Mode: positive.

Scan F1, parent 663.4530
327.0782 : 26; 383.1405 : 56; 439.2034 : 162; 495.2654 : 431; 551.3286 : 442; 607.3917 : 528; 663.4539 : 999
Neutral formula C42H63O4P ([M+H]+); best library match Tris(2,4-di-tert-butylphenyl)phosphate, SMILES CC(C)(C)c1ccc(OP(=O)(Oc2ccc(C(C)(C)C)cc2C(C)(C)C)Oc2ccc(C(C)(C)C)cc2C(C)(C)C)c(C(C)(C)C)c1. Belongs to Organic acids and derivatives / Organic phosphoric acids and derivatives. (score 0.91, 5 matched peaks). tR 7.5 min.
Fragment ions: 663.4539: C42H64O4P+ (precursor); 607.3917: C38H56O4P+ (C4H8 lost); 551.3286: C34H48O4P+; 495.2654: C30H40O4P+; 439.2034: C26H32O4P+; 383.1405: C22H24O4P+

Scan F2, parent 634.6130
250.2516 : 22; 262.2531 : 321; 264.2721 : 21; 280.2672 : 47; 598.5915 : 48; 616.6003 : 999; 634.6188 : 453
Ion C41H80NO3+, likely [M+H]+ of C41H79NO3; structure open. tR 8.4 min.
Fragment ions: 634.6188: C41H80NO3+ (precursor); 616.6003: C41H78NO2+ (H2O lost); 598.5915: C41H76NO+ (2 H2O lost); 262.2531: C18H32N+

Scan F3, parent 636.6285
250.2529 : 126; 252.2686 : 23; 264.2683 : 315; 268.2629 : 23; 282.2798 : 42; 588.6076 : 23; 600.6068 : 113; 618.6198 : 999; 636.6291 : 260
ceramide; Cer 41:1;O2; C41H81NO3; [M+H]+. tR 8.7 min.
Fragment ions: 636.6291: C41H82NO3+ (precursor); 618.6198: C41H80NO2+ (H2O lost); 600.6068: C41H78NO+ (2 H2O lost); 282.2798: C18H36NO+; 264.2683: C18H34N+; 250.2529: C17H32N+

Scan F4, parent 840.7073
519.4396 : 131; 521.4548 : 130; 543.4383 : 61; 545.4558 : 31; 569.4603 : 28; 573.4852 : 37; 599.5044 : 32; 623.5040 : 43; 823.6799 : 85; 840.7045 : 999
triacylglycerol; TG 50:6; C53H90O6; [M+NH4]+. Sum composition; the individual chains are not resolved. tR 9.6 min.
Fragment ions: 840.7045: C53H94NO6+ (precursor); 823.6799: C53H91O6+ (NH3 lost); 623.5040: C41H67O4+; 599.5044: C39H67O4+; 573.4852: C37H65O4+; 545.4558: C35H61O4+; 543.4383: C35H59O4+; 521.4548: C33H61O4+; 519.4396: C33H59O4+

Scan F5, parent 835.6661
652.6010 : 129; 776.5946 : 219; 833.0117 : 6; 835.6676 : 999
[M+Na]+ of SM 42:2;O2, C47H93N2O6P. tR 7.7 min.
Fragment ions: 835.6676: C47H93N2NaO6P+ (precursor); 776.5946: C44H84NNaO6P+ (C3H9N lost)

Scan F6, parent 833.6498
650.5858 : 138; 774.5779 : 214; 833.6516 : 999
[M+Na]+ of SM 42:3;O2, C47H91N2O6P. tR 7.3 min.
Fragment ions: 833.6516: C47H91N2NaO6P+ (precursor); 774.5779: C44H82NNaO6P+ (C3H9N lost)

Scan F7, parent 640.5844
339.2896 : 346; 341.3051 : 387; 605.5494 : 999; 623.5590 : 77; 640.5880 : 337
diacylglycerol; DG 18:0_18:1; C39H74O5; [M+NH4]+. tR 8.4 min.
Fragment ions: 640.5880: C39H78NO5+ (precursor); 623.5590: C39H75O5+ (NH3 lost); 605.5494: C39H73O4+ (H2O + NH3 lost); 341.3051: C21H41O3+; 339.2896: C21H39O3+

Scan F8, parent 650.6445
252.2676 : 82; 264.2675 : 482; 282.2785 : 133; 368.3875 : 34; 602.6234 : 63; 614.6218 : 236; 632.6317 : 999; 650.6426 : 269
[M+H]+ of Cer 18:1;O2/24:0, C42H83NO3 (rule-based lipid annotation). tR 8.9 min.
Fragment ions: 650.6426: C42H84NO3+ (precursor); 632.6317: C42H82NO2+ (H2O lost); 614.6218: C42H80NO+ (2 H2O lost); 602.6234: C41H80NO+ (CH4O2 lost); 282.2785: C18H36NO+; 264.2675: C18H34N+; 252.2676: C17H34N+

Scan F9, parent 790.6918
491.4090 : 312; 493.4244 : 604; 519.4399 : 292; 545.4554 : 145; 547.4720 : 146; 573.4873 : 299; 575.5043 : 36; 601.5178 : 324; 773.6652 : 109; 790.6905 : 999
triacylglycerol; TG 46:3; C49H88O6; [M+NH4]+. Only the total of carbons and double bonds is known. tR 9.6 min.
Fragment ions: 790.6905: C49H92NO6+ (precursor); 773.6652: C49H89O6+ (NH3 lost); 601.5178: C39H69O4+; 575.5043: C37H67O4+; 573.4873: C37H65O4+; 547.4720: C35H63O4+; 545.4554: C35H61O4+; 519.4399: C33H59O4+; 493.4244: C31H57O4+; 491.4090: C31H55O4+

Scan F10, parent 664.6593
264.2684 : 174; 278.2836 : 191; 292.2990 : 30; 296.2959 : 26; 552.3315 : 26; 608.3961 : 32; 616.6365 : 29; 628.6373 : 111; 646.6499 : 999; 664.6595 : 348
Ion C43H86NO3+, likely [M+H]+ of C43H85NO3; structure open. Likely class: Sphingolipids. tR 9.0 min.
Fragment ions: 664.6595: C43H86NO3+ (precursor); 646.6499: C43H84NO2+ (H2O lost); 628.6373: C43H82NO+ (2 H2O lost); 278.2836: C19H36N+; 264.2684: C18H34N+

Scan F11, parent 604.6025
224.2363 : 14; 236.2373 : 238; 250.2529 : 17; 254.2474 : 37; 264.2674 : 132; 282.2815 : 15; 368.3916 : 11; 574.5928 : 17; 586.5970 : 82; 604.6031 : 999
Composition C40H78NO2+; not identified further. Likely class: Sphingolipids. tR 8.5 min.
Fragment ions: 604.6031: C40H78NO2+ (precursor); 574.5928: C39H76NO+ (CH2O lost); 264.2674: C18H34N+; 254.2474: C16H32NO+; 250.2529: C17H32N+; 236.2373: C16H30N+; 224.2363: C15H30N+

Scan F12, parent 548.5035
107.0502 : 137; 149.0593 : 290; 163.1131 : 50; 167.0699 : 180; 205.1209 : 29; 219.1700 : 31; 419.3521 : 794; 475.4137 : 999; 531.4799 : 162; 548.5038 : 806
Composition C35H66NO3+; not identified further. Likely class: Fatty Acyls. tR 8.2 min.
Fragment ions: 548.5038: C35H66NO3+ (precursor); 475.4137: C31H55O3+ (C4H11N lost); 419.3521: C27H47O3+; 167.0699: C9H11O3+; 149.0593: C9H9O2+

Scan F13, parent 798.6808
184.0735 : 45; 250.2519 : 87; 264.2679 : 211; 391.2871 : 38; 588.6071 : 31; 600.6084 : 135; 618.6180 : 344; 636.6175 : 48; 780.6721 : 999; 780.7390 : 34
Ion C47H92NO8+, likely [M+H]+ of C47H91NO8; structure open. Likely class: Sphingolipids. tR 8.2 min.
Fragment ions: 780.6721: C47H90NO7+ (H2O lost); 618.6180: C41H80NO2+; 600.6084: C41H78NO+; 264.2679: C18H34N+; 250.2519: C17H32N+

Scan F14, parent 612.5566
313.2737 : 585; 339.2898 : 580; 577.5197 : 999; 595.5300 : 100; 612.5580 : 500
[M+NH4]+ of DG 16:0_18:1, C37H70O5 (rule-based lipid annotation). tR 7.9 min.
Fragment ions: 612.5580: C37H74NO5+ (precursor); 595.5300: C37H71O5+ (NH3 lost); 577.5197: C37H69O4+ (H2O + NH3 lost); 339.2898: C21H39O3+; 313.2737: C19H37O3+

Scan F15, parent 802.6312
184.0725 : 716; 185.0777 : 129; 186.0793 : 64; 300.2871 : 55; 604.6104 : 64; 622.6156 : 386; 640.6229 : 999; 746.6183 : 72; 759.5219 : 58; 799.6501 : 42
Level 3: PC 37:1 | C45H88NO8P | [M+H]+. tR 7.6 min.
Fragment ions: 640.6229: C40H82NO4+; 184.0725: C5H15NO4P+

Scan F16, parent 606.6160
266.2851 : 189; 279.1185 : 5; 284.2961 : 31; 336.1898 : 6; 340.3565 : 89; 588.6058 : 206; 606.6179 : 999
Composition C40H80NO2+; not identified further. Likely class: Sphingolipids. tR 8.6 min.
Fragment ions: 606.6179: C40H80NO2+ (precursor); 588.6058: C40H78NO+ (H2O lost); 340.3565: C22H46NO+; 266.2851: C18H36N+

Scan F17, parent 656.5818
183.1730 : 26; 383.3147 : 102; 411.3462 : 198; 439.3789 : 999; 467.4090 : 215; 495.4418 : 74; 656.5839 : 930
Level 3: TG 36:0 | C39H74O6 | [M+NH4]+. tR 8.7 min.
Fragment ions: 656.5839: C39H78NO6+ (precursor); 495.4418: C31H59O4+; 467.4090: C29H55O4+; 439.3789: C27H51O4+; 411.3462: C25H47O4+; 383.3147: C23H43O4+

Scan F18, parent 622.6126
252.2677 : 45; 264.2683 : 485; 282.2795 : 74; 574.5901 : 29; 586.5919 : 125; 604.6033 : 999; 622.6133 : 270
Fragments are those of a ceramide. Mass fits Cer 18:1;O2/22:0, C40H79NO3, as [M+H]+. Double-bond positions are not determined. tR 8.4 min.
Fragment ions: 622.6133: C40H80NO3+ (precursor); 604.6033: C40H78NO2+ (H2O lost); 586.5919: C40H76NO+ (2 H2O lost); 282.2795: C18H36NO+; 264.2683: C18H34N+; 252.2677: C17H34N+

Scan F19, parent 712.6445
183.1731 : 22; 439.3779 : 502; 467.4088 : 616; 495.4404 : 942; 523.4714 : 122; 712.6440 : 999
[M+NH4]+ of TG 40:0, C43H82O6 (rule-based lipid annotation). Sum composition; the individual chains are not resolved. tR 9.4 min.
Fragment ions: 712.6440: C43H86NO6+ (precursor); 523.4714: C33H63O4+; 495.4404: C31H59O4+; 467.4088: C29H55O4+; 439.3779: C27H51O4+

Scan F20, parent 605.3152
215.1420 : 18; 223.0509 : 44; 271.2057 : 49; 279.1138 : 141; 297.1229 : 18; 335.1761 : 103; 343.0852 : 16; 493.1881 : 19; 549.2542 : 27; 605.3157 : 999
Neutral formula C33H50O6P2 ([M+H]+); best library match Bis (2,4-di-tert-butylphenyl) pentaerythritol diphosphite, SMILES CC(C)(C)c1ccc(OP2OCC3(CO2)COP(Oc2ccc(C(C)(C)C)cc2C(C)(C)C)OC3)c(C(C)(C)C)c1. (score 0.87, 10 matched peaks). tR 7.4 min.
Fragment ions: 605.3157: C33H51O6P2+ (precursor); 279.1138: C15H20O3P+; 271.2057: C19H27O+; 223.0509: C11H12O3P+; 215.1420: C15H19O+

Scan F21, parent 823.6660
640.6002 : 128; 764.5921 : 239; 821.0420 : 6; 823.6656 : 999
Ion C46H93N2NaO6P+, likely [M+Na]+ of C46H93N2O6P; structure open. Likely class: Sphingolipids. tR 8.0 min.
Fragment ions: 823.6656: C46H93N2NaO6P+ (precursor); 764.5921: C43H84NNaO6P+ (C3H9N lost)

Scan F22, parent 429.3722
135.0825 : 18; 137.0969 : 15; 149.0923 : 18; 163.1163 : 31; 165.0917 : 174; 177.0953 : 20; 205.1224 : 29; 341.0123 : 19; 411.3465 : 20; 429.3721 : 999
Composition C29H49O2+; not identified further. tR 8.7 min.
Fragment ions: 429.3721: C29H49O2+ (precursor); 205.1224: C13H17O2+; 165.0917: C10H13O2+

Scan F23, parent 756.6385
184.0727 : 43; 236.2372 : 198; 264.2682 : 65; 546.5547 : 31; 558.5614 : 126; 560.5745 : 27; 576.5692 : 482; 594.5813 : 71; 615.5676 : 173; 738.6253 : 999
Ion C44H86NO8+, likely [M+H]+ of C44H85NO8; structure open. Likely class: Sphingolipids. tR 7.4 min.
Fragment ions: 738.6253: C44H84NO7+ (H2O lost); 615.5676: C41H75O3+; 594.5813: C38H76NO3+; 576.5692: C38H74NO2+; 558.5614: C38H72NO+; 264.2682: C18H34N+; 236.2372: C16H30N+

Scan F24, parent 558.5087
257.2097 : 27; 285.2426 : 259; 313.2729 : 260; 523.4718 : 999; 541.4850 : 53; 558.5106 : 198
Lipid: DG 14:0_16:0 (C33H64O5, [M+NH4]+). tR 7.3 min.
Fragment ions: 558.5106: C33H68NO5+ (precursor); 541.4850: C33H65O5+ (NH3 lost); 523.4718: C33H63O4+ (H2O + NH3 lost); 313.2729: C19H37O3+; 285.2426: C17H33O3+

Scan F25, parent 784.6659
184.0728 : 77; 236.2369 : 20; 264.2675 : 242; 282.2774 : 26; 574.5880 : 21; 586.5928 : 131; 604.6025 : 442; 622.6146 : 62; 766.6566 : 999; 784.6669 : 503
Ion C46H90NO8+, likely [M+H]+ of C46H89NO8; structure open. Likely class: Sphingolipids. tR 7.9 min.
Fragment ions: 784.6669: C46H90NO8+ (precursor); 766.6566: C46H88NO7+ (H2O lost); 622.6146: C40H80NO3+; 604.6025: C40H78NO2+; 586.5928: C40H76NO+; 264.2675: C18H34N+

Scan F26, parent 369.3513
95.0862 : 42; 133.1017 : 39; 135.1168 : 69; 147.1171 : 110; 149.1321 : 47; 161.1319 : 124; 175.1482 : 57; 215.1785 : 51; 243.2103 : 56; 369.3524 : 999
Composition C27H45+; not identified further. Likely class: Steroids and steroid derivatives. Possibly formed in the source. tR 9.3 min.
Fragment ions: 369.3524: C27H45+ (precursor); 243.2103: C18H27+; 215.1785: C16H23+; 175.1482: C13H19+; 161.1319: C12H17+; 149.1321: C11H17+; 147.1171: C11H15+; 135.1168: C10H15+; 133.1017: C10H13+; 95.0862: C7H11+

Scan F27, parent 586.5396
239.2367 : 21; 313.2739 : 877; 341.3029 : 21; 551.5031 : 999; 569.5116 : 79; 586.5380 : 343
Lipid: DG 16:0_16:0 (C35H68O5, [M+NH4]+). tR 7.9 min.
Fragment ions: 586.5380: C35H72NO5+ (precursor); 569.5116: C35H69O5+ (NH3 lost); 551.5031: C35H67O4+ (H2O + NH3 lost); 313.2739: C19H37O3+

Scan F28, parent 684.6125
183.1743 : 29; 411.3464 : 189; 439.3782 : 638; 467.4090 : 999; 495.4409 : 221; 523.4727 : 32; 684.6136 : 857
triacylglycerol; TG 38:0; C41H78O6; [M+NH4]+. tR 9.1 min.
Fragment ions: 684.6136: C41H82NO6+ (precursor); 495.4409: C31H59O4+; 467.4090: C29H55O4+; 439.3782: C27H51O4+; 411.3464: C25H47O4+

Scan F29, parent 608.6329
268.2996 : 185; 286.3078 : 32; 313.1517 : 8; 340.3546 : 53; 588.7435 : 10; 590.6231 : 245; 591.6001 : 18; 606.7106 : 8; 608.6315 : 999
Ion C40H82NO2+, likely [M+H]+ of C40H81NO2; structure open. Likely class: Fatty Acyls. tR 8.9 min.
Fragment ions: 608.6315: C40H82NO2+ (precursor); 590.6231: C40H80NO+ (H2O lost); 268.2996: C18H38N+
Candidates for C40H81NO2 [M+H]+, with the chance of each: 0.30 N-[(2S,3R)-3-hydroxyoctadecan-2-yl]docosanamide, CCCCCCCCCCCCCCCCCCCCCC(=O)NC(C)C(O)CCCCCCCCCCCCCCC; 0.05 CCCCCCCCCCCCCCCCCCCCCC(=O)NC(CO)CCCCCCCCCCCCCCCC (in silico); 0.65 something else

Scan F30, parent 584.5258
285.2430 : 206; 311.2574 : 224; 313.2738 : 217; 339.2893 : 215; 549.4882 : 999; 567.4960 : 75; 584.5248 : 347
Fragments are those of a diacylglycerol. Mass fits DG 32:1, C35H66O5, as [M+NH4]+. tR 7.4 min.
Fragment ions: 584.5248: C35H70NO5+ (precursor); 567.4960: C35H67O5+ (NH3 lost); 549.4882: C35H65O4+ (H2O + NH3 lost); 339.2893: C21H39O3+; 313.2738: C19H37O3+; 311.2574: C19H35O3+; 285.2430: C17H33O3+

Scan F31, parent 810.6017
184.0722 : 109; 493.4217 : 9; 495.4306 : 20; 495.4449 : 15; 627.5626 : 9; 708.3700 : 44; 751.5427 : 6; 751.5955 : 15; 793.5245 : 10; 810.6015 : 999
[M+H]+ of PC 38:4, C46H84NO8P (rule-based lipid annotation). Sum composition; the individual chains are not resolved. tR 8.7 min.
Fragment ions: 810.6015: C46H85NO8P+ (precursor); 495.4449: C34H57NO+•; 493.4217: C31H57O4+; 184.0722: C5H15NO4P+

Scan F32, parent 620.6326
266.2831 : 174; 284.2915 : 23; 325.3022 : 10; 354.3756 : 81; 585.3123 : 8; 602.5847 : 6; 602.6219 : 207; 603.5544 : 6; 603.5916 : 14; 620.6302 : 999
Composition C41H82NO2+; not identified further. Likely class: Sphingolipids. tR 8.8 min.
Fragment ions: 620.6302: C41H82NO2+ (precursor); 602.6219: C41H80NO+ (H2O lost); 266.2831: C18H36N+
Candidates for C41H81NO2 [M+H]+, with the chance of each: 0.21 CCCCCCCCCCCCCC=CC(O)C(C)NC(=O)CCCCCCCCCCCCCCCCCCCCCC (in silico); 0.79 something else

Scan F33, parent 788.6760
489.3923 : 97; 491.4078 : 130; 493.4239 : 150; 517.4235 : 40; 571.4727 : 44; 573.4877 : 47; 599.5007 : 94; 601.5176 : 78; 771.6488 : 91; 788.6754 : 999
Level 3: TG 46:4 | C49H86O6 | [M+NH4]+. Only the total of carbons and double bonds is known. tR 9.4 min.
Fragment ions: 788.6754: C49H90NO6+ (precursor); 771.6488: C49H87O6+ (NH3 lost); 601.5176: C39H69O4+; 599.5007: C39H67O4+; 573.4877: C37H65O4+; 571.4727: C37H63O4+; 517.4235: C33H57O4+; 493.4239: C31H57O4+; 491.4078: C31H55O4+; 489.3923: C31H53O4+

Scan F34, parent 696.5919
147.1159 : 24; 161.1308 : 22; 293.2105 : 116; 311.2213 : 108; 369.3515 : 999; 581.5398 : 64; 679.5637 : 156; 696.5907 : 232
Ion C45H78NO4+, likely [M+NH4]+ of C45H74O4; structure open. Likely class: Steroids and steroid derivatives. tR 8.8 min.
Fragment ions: 696.5907: C45H78NO4+ (precursor); 679.5637: C45H75O4+ (NH3 lost); 369.3515: C27H45+; 311.2213: C18H31O4+; 293.2105: C18H29O3+

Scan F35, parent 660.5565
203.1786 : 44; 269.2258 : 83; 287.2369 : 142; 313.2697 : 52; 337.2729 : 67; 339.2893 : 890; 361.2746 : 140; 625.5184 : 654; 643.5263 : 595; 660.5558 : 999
[M+NH4]+ of DG 18:1_20:4, C41H70O5 (rule-based lipid annotation). tR 7.6 min.
Fragment ions: 660.5558: C41H74NO5+ (precursor); 643.5263: C41H71O5+ (NH3 lost); 625.5184: C41H69O4+ (H2O + NH3 lost); 361.2746: C23H37O3+; 339.2893: C21H39O3+; 337.2729: C21H37O3+; 287.2369: C20H31O+; 269.2258: C20H29+; 203.1786: C15H23+

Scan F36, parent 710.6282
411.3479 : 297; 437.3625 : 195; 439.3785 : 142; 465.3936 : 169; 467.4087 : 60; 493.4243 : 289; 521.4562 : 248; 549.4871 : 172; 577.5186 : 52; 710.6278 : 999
Lipid: TG 40:1 (C43H80O6, [M+NH4]+). tR 9.1 min.
Fragment ions: 710.6278: C43H84NO6+ (precursor); 577.5186: C37H69O4+; 549.4871: C35H65O4+; 521.4562: C33H61O4+; 493.4243: C31H57O4+; 467.4087: C29H55O4+; 465.3936: C29H53O4+; 439.3785: C27H51O4+; 437.3625: C27H49O4+; 411.3479: C25H47O4+

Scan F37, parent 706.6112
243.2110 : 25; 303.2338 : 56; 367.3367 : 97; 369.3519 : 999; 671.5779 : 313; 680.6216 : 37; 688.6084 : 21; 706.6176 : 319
[M+NH4]+ of CE 20:4;O, C47H76O3. tR 9.2 min.
Fragment ions: 706.6176: C47H80NO3+ (precursor); 671.5779: C47H75O2+ (H2O + NH3 lost); 369.3519: C27H45+; 367.3367: C27H43+

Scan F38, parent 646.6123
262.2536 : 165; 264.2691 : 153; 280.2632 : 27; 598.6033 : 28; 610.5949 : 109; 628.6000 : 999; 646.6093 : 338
Ion C42H80NO3+, likely [M+H]+ of C42H79NO3; structure open. Likely class: Sphingolipids. tR 8.1 min.
Fragment ions: 646.6093: C42H80NO3+ (precursor); 628.6000: C42H78NO2+ (H2O lost); 264.2691: C18H34N+; 262.2536: C18H32N+

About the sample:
Sample: run type: pooled QC; method: reversed-phase LC-MS QTOF positive mode
Project: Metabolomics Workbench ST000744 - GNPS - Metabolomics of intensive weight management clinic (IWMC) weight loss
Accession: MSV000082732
